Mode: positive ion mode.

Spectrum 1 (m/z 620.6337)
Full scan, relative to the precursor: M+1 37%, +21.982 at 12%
strong (>30%): 266.284 [C18H36N+] 602.623 [C41H80NO+ (loss of H2O)] 620.632 [C41H82NO2+ (precursor)]
medium (5-30%): 284.295 [C18H38NO+] 354.372 [C23H48NO+]
weak (<5%): 202.089 603.623
Result: Composition C41H82NO2+; not identified further. Likely class: Sphingolipids. (p = 1.00). Retention 9.2 min. CE 23.

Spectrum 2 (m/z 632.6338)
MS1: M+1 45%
strong (>30%): 264.268 [C18H34N+] 632.632 [C42H82NO2+ (precursor)]
medium (5-30%): 252.268 [C17H34N+] 278.284 [C19H36N+] 282.279 [C18H36NO+] 602.622 [C41H80NO+ (loss of CH2O)] 614.622 [C42H80NO+ (loss of H2O)]
Result: Composition C42H82NO2+; not identified further. Likely class: Sphingolipids. (p = 1.00). Retention 9.3 min. CE 23.

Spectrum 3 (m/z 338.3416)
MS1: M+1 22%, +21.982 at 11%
strong (>30%): 338.341 [C22H44NO+ (precursor)]
medium (5-30%): 303.304 [C22H39+ (loss of H2O + NH3)] 321.315 [C22H41O+ (loss of NH3)]
weak (<5%): 66.977 83.085 [C6H11+] 87.925 95.085 [C7H11+] 97.101 [C7H13+] 109.913 128.107 [C7H14NO+] 268.264 [C17H34NO+ (loss of C5H10)] 305.924
Result: Composition C22H44NO+; not identified further. Possibly formed in the source. (p = 1.00). Retention 9.3 min. CE 23.

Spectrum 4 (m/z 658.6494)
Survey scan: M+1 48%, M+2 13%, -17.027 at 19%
strong (>30%): 264.268 [C18H34N+] 658.649 [C44H84NO2+ (precursor)]
medium (5-30%): 252.268 [C17H34N+] 282.279 [C18H36NO+] 628.638 [C43H82NO+ (loss of CH2O)] 640.638 [C44H82NO+ (loss of H2O)]
weak (<5%): 278.284 [C19H36N+] 292.299
Result: Level 3: Cer 18:1;O2/26:1 | C44H85NO3 | [M+H-H2O]+. Retention 9.3 min. CE 23.

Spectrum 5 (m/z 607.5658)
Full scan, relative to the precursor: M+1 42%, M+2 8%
strong (>30%): 607.565 [C39H75O4+ (precursor)]
weak (<5%): 67.054 [C5H7+] 71.086 [C5H11+] 81.070 [C6H9+] 83.086 [C6H11+] 85.101 [C6H13+] 95.085 [C7H11+] 97.101 [C7H13+] 109.101 [C8H13+] 111.117 [C8H15+] 123.117 [C9H15+] 137.132 [C10H17+] 249.257 [C18H33+] 267.268 [C18H35O+]
Result: Composition C39H75O4+; not identified further. Likely class: Glycerolipids. (p = 1.00). Retention 9.4 min. CE 23.

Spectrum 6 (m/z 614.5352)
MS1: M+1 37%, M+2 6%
strong (>30%): 264.269 [C18H34N+] 266.285 [C18H36N+] 397.332 [C24H45O4+] 425.362 [C26H49O4+ (loss of C10H23NO2)] 453.395 [C28H53O4+ (loss of C8H19NO2)]
medium (5-30%): 89.060 104.126 118.120 133.086 185.067 288.730 404.900 422.138
Result: Composition C36H72NO6+; not identified further. Likely class: Glycerolipids. (p = 1.00). Retention 9.4 min. CE 23.

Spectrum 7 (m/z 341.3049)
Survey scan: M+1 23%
strong (>30%): 341.305 [C21H41O3+ (precursor)]
weak (<5%): 57.070 [C4H9+] 71.086 [C5H11+] 81.070 [C6H9+] 83.086 [C6H11+] 85.101 [C6H13+] 95.086 [C7H11+] 97.101 [C7H13+] 99.080 [C6H11O+] 109.101 [C8H13+] 123.117 [C9H15+] 202.078 267.268 [C18H35O+ (loss of C3H6O2)] 285.279 [C18H37O2+ (loss of C3H4O)]
Result: Composition C21H41O3+; not identified further. Likely class: Glycerolipids. Possibly formed in the source. (p = 1.00). Retention 9.4 min. CE 23.

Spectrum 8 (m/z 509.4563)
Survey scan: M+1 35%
strong (>30%): 509.455 [C32H61O4+ (precursor)]
medium (5-30%): 81.070 [C6H9+] 127.112 [C8H15O+]
weak (<5%): 57.070 [C4H9+] 71.086 [C5H11+] 83.085 [C6H11+] 85.101 [C6H13+] 95.085 [C7H11+] 97.101 [C7H13+] 99.080 [C6H11O+] 109.101 [C8H13+] 123.117 [C9H15+] 155.143 [C10H19O+] 267.268 [C18H35O+]
Result: Composition C32H61O4+; not identified further. Likely class: Glycerolipids. (p = 0.99). Retention 9.4 min. CE 23.

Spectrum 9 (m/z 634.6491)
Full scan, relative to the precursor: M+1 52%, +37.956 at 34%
strong (>30%): 266.284 [C18H36N+] 616.638 [C42H82NO+ (loss of H2O)] 634.648 [C42H84NO2+ (precursor)]
medium (5-30%): 284.294 [C18H38NO+] 368.388 [C24H50NO+]
weak (<5%): 617.638
Result: Composition C42H84NO2+; not identified further. (p = 1.00). Retention 9.4 min. CE 23.

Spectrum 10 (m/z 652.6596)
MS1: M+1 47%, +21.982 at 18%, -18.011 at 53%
strong (>30%): 634.649 [C42H84NO2+ (loss of H2O)]
medium (5-30%): 284.295 [C18H38NO+] 652.659 [C42H86NO3+ (precursor)]
weak (<5%): 302.305 [C18H40NO2+] 616.638 [C42H82NO+ (loss of 2 H2O)]
Result: Lipid Cer 42:0;O2 (C42H85NO3, [M+H]+), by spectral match. Only the total of carbons and double bonds is known. Compound class: ceramide. Retention 9.4 min. CE 23.

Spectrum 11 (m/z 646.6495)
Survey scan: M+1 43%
strong (>30%): 264.268 [C18H34N+] 278.284 [C19H36N+] 646.649 [C43H84NO2+ (precursor)]
medium (5-30%): 266.284 [C18H36N+] 282.279 [C18H36NO+] 296.295 [C19H38NO+] 616.638 [C42H82NO+ (loss of CH2O)] 628.638 [C43H82NO+ (loss of H2O)]
weak (<5%): 252.269
Result: Level 3: Cer 43:1;O2 | C43H85NO3 | [M+H-H2O]+. Retention 9.5 min. CE 23.

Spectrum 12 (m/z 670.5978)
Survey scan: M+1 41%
strong (>30%): 369.299 [C22H41O4+] 425.364 453.394 [C28H53O4+] 481.424 [C30H57O4+ (loss of C10H23NO2)] 509.456 [C32H61O4+ (loss of C8H19NO2)]
medium (5-30%): 75.034 102.128 108.012 117.107 397.331 [C24H45O4+] 514.291 599.979 621.896
Result: Composition C40H80NO6+; not identified further. Likely class: Glycerolipids. (p = 0.99). Retention 9.6 min. CE 23.

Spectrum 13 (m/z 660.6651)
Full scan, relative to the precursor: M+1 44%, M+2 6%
strong (>30%): 264.268 [C18H34N+] 660.664 [C44H86NO2+ (precursor)]
medium (5-30%): 133.086 252.268 [C17H34N+] 278.284 [C19H36N+] 282.279 [C18H36NO+] 292.300 [C20H38N+] 380.351 [C24H46NO2+] 642.655 [C44H84NO+ (loss of H2O)]
weak (<5%): 89.060 378.337 [C24H44NO2+] 630.654 [C43H84NO+ (loss of CH2O)]
Result: Composition C44H86NO2+; not identified further. Likely class: Sphingolipids. (p = 1.00). Retention 9.7 min. CE 23.

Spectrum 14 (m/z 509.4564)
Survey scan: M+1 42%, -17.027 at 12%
strong (>30%): 509.456 [C32H61O4+ (precursor)]
weak (<5%): 57.070 [C4H9+] 71.085 [C5H11+] 81.070 [C6H9+] 83.086 [C6H11+] 85.101 [C6H13+] 95.086 [C7H11+] 99.080 [C6H11O+] 109.101 [C8H13+] 127.111 [C8H15O+] 155.143 [C10H19O+] 183.174 [C12H23O+] 239.237 [C16H31O+] 267.267
Result: Composition C32H61O4+; not identified further. Likely class: Glycerolipids. Possibly formed in the source. (p = 0.99). Retention 9.8 min. CE 23.

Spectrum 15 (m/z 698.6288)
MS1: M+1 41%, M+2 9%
strong (>30%): 102.128 397.332 [C24H45O4+] 425.362 [C26H49O4+] 453.394 [C28H53O4+] 481.426 [C30H57O4+] 509.456 [C32H61O4+ (loss of C10H23NO2)] 537.488 [C34H65O4+ (loss of C8H19NO2)]
medium (5-30%): 217.758 228.963 239.094 262.956 295.104 592.468 698.637 [C42H84NO6+ (precursor)]
Result: Composition C42H84NO6+; not identified further. Likely class: Glycerolipids. (p = 0.99). Retention 9.9 min. CE 23.

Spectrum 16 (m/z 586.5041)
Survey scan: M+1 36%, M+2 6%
strong (>30%): 89.060 133.086 177.113 228.964 233.882 397.331 [C24H45O4+ (loss of C10H23NO2)] 425.363 [C26H49O4+ (loss of C8H19NO2)]
medium (5-30%): 105.087 154.190 191.781 245.919 361.923 452.390
Result: Best ion formula, uncertain: C34H68NO6+. Retention 10.0 min. CE 23.

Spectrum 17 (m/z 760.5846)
strong (>30%): 184.073 [C5H15NO4P+]
medium (5-30%): 149.045 [C5H9O5+] 281.052 299.061 301.059 355.070 431.087 505.106 760.582 [C42H83NO8P+ (precursor)]
weak (<5%): 300.063 357.067 415.036 417.035 430.091
Result: Ion C42H83NO8P+, likely [M+H]+ of C42H82NO8P; structure open. Likely class: Glycerophospholipids. (p = 0.94). Retention 10.2 min. CE 23.

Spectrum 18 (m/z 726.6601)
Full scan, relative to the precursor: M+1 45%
strong (>30%): 425.362 [C26H49O4+] 453.393 [C28H53O4+] 481.425 [C30H57O4+] 509.456 [C32H61O4+] 537.487 [C34H65O4+ (loss of C10H23NO2)] 565.518 [C36H69O4+ (loss of C8H19NO2)]
medium (5-30%): 102.128 363.290 [C23H39O3+]
weak (<5%): 95.086 155.143 538.491
Result: Composition C44H88NO6+; not identified further. Likely class: Glycerolipids. (p = 0.99). Retention 10.3 min. CE 23.

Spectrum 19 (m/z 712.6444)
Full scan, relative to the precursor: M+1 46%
strong (>30%): 228.966 439.377 [C27H51O4+] 467.410 [C29H55O4+] 495.441 [C31H59O4+]
medium (5-30%): 96.891 97.012 112.042 173.131
Result: triacylglycerol; TG 40:0; C43H82O6; [M+NH4]+. Sum composition; the individual chains are not resolved. Retention 10.4 min. CE 23.

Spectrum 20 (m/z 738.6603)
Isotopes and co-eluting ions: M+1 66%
strong (>30%): 202.089 465.394 [C29H53O4+] 467.409 [C29H55O4+] 493.425 [C31H57O4+] 495.441 [C31H59O4+] 521.456 [C33H61O4+]
medium (5-30%): 191.239 314.204 314.239 414.415 422.030 439.375 519.249 558.929
Result: Lipid: TG 42:1 (C45H84O6, [M+NH4]+). Retention 10.5 min. CE 23.

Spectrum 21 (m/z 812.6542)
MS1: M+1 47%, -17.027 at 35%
strong (>30%): 102.128 [C6H16N+] 184.073 [C5H15NO4P+] 207.998
medium (5-30%): 215.038 229.938 490.544 558.638 605.553 637.416 693.642 740.224 803.283 807.383
Result: Formula only (level 4): ion C47H91NO7P+; adduct uncertain. Retention 10.5 min. CE 23.

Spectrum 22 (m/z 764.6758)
strong (>30%): 102.128 493.424 [C31H57O4+] 521.455 [C33H61O4+]
medium (5-30%): 85.101 [C6H13+] 184.074 465.395 [C29H53O4+] 479.409 [C30H55O4+] 491.410 [C31H55O4+] 519.440 [C33H59O4+] 547.471 [C35H63O4+] 549.488 [C35H65O4+] 603.532 607.390 663.454
Result: Composition C47H90NO6+; not identified further. Likely class: Glycerolipids. (p = 1.00). Retention 10.6 min. CE 23.

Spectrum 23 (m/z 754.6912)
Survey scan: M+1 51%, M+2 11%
strong (>30%): 453.394 [C28H53O4+] 481.426 [C30H57O4+] 509.456 [C32H61O4+] 537.488 [C34H65O4+] 565.519 [C36H69O4+ (loss of C10H23NO2)] 593.550 [C38H73O4+ (loss of C8H19NO2)]
medium (5-30%): 102.128 228.968 253.029 349.758 406.178 548.622 678.482 700.355
Result: Composition C46H92NO6+; not identified further. Likely class: Glycerolipids. (p = 0.99). Retention 10.6 min. CE 23.

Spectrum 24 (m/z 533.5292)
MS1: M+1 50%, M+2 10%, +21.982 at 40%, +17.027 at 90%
strong (>30%): 71.086 [C5H11+] 83.086 [C6H11+] 97.101 [C7H13+] 111.117 [C8H15+] 219.211 [C16H27+] 237.221 [C16H29O+] 255.232 [C16H31O2+]
medium (5-30%): 57.070 [C4H9+] 69.070 [C5H9+] 149.133 [C11H17+] 191.179 [C14H23+] 209.190 [C14H25O+] 228.967 533.529 [C36H69O2+ (precursor)]
Result: Best ion formula, uncertain: C36H69O2+. Likely class: Fatty Acyls. (p = 0.65). Retention 10.6 min. CE 23.

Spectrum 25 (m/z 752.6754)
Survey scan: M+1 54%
strong (>30%): 202.078 479.411 481.427 493.425 [C31H57O4+] 495.443 507.441 [C32H59O4+] 509.457 [C32H61O4+]
medium (5-30%): 120.099 184.074 209.117 [C12H17O3+] 228.966 453.394 [C28H53O4+] 521.456 [C33H61O4+] 535.471 [C34H63O4+]
Result: triacylglycerol; TG 43:1; C46H86O6; [M+NH4]+. Retention 10.7 min. CE 23.

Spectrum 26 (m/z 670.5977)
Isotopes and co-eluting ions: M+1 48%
strong (>30%): 102.128 228.963 301.319 397.331 [C24H45O4+] 453.395 [C28H53O4+] 481.424 [C30H57O4+ (loss of C10H23NO2)] 509.457 [C32H61O4+ (loss of C8H19NO2)]
medium (5-30%): 354.278 [C24H36NO+]
Result: Composition C40H80NO6+; not identified further. Likely class: Glycerolipids. (p = 0.99). Retention 10.7 min. CE 23.

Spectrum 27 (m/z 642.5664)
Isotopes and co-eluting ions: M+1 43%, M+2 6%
strong (>30%): 191.107 [C12H15O2+] 228.964 325.180 425.363 [C26H49O4+] 453.394 [C28H53O4+ (loss of C10H23NO2)] 481.426 [C30H57O4+ (loss of C8H19NO2)]
medium (5-30%): 80.869 119.077 146.184 249.126 303.167 388.180 504.424 [C28H58NO6+ (loss of C10H18)]
Result: Composition C38H76NO6+; not identified further. Likely class: Glycerolipids. (p = 0.94). Retention 10.8 min. CE 23.

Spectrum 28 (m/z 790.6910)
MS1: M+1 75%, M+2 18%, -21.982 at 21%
strong (>30%): 519.441 [C33H59O4+] 547.472 [C35H63O4+] 605.550 [C39H73O4+ (loss of C10H19NO2)]
medium (5-30%): 184.074 228.964 230.212 [C13H28NO2+] 237.222 [C16H29O+] 283.227 [C17H31O3+] 311.259 [C19H35O3+] 493.388 [C30H53O5+] 533.457 [C34H61O4+]
weak (<5%): 491.374 [C30H51O5+] 601.520 [C39H69O4+ (loss of C10H23NO2)] 606.554
Result: triacylglycerol; TG 46:3; C49H88O6; [M+NH4]+. Retention 10.8 min. CE 23.

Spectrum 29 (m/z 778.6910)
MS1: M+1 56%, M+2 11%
strong (>30%): 507.441 [C32H59O4+] 521.456 [C33H61O4+] 535.471 [C34H63O4+]
medium (5-30%): 184.074 237.222 [C16H29O+] 479.411 481.426 [C30H57O4+] 493.426 [C31H57O4+] 505.425 [C32H57O4+] 519.441 [C33H59O4+] 533.455 [C34H61O4+] 547.471 [C35H63O4+] 576.843 674.751
Result: [M+NH4]+ of TG 45:2, C48H88O6 (rule-based lipid annotation). Retention 10.8 min. CE 23.

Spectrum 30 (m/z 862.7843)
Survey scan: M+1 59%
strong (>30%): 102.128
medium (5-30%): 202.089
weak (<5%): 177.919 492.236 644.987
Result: Composition C54H104NO6+; not identified further. (p = 0.93). Retention 10.8 min. CE 23.

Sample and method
Sample origin: Homo sapiens
Mass spectrometer: Thermo Orbitrap Exploris 240
Material: cultured fibroblast cells
Strain: HFF-hTERT fibroblasts
Time: 48 hours post infection
Treatment: HCMV infection (TB40/E-GFP)
Study: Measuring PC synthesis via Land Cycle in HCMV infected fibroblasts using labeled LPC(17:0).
